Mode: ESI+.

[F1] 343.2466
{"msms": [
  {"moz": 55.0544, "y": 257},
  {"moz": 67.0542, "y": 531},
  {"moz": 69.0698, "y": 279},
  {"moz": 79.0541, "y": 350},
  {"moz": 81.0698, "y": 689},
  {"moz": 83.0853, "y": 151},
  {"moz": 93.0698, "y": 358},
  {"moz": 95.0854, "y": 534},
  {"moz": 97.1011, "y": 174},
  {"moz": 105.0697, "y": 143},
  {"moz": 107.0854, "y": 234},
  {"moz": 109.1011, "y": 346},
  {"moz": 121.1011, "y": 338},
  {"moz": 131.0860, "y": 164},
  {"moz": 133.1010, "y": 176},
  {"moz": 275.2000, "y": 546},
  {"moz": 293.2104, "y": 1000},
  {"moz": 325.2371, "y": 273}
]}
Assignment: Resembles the [M+H-H2O]+ spectrum of FA 18:1;O2 (m/z 297.2424); the precursor differs by +CH2O2. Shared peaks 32, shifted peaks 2. Ion formula C19H35O5+. Treat the relationship as a lead only. Retention 5.9 min.
Annotated peaks: 55.0544 C4H7+; 67.0542 C5H7+; 69.0698 C5H9+; 79.0541 C6H7+; 81.0698 C6H9+; 83.0853 C6H11+; 93.0698 C7H9+; 95.0854 C7H11+; 97.1011 C7H13+; 105.0697 C8H9+; 107.0854 C8H11+; 109.1011 C8H13+; 121.1011 C9H13+; 131.0860 C10H11+; 133.1010 C10H13+; 325.2371 C19H33O4+ (H2O lost)

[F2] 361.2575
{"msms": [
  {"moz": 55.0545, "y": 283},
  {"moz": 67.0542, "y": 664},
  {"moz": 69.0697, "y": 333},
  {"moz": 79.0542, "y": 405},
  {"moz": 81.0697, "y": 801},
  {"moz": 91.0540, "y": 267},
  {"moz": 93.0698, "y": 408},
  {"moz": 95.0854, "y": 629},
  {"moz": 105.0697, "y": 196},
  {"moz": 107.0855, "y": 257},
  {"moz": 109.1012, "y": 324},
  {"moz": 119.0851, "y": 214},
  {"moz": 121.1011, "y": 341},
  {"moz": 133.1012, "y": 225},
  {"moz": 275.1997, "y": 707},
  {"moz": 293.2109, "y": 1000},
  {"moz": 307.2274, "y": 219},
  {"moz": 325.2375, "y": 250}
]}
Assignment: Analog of FA 18:1;O2; mass difference +46.0055, +CH2O2. 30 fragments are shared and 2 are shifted. So [M+H]+ of C19H36O6. The link is tentative. Retention 6.0 min.
Annotated peaks: 55.0545 C4H7+; 67.0542 C5H7+; 69.0697 C5H9+; 79.0542 C6H7+; 81.0697 C6H9+; 91.0540 C7H7+; 93.0698 C7H9+; 95.0854 C7H11+; 105.0697 C8H9+; 107.0855 C8H11+; 109.1012 C8H13+; 119.0851 C9H11+; 121.1011 C9H13+; 307.2274 C19H31O3+ (3 H2O lost); 325.2375 C19H33O4+ (2 H2O lost)

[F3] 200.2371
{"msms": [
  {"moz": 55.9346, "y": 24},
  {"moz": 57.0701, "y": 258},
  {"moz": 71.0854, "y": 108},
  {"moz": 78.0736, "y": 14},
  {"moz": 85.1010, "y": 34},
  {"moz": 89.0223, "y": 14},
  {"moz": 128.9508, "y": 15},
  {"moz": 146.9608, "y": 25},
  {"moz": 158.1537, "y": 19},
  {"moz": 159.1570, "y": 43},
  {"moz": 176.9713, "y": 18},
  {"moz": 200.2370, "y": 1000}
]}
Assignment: Composition C13H30N+; not identified further. Estimated probability 1.00. Retention 6.0 min.
Annotated peaks: 57.0701 C4H9+ (C9H21N lost); 71.0854 C5H11+ (C8H19N lost); 85.1010 C6H13+ (C7H17N lost); 200.2370 C13H30N+ precursor

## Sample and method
Source: Mus musculus
Instrument: Q Exactive
Study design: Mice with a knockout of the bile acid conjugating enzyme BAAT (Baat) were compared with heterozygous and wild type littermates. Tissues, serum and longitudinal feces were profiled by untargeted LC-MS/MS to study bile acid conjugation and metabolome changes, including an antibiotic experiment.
Genotype: wild type
Material: feces
Extract: 70% methanol
Title: BAAT knockout mouse metabolome
Tags: Mouse, bile acid, BAAT
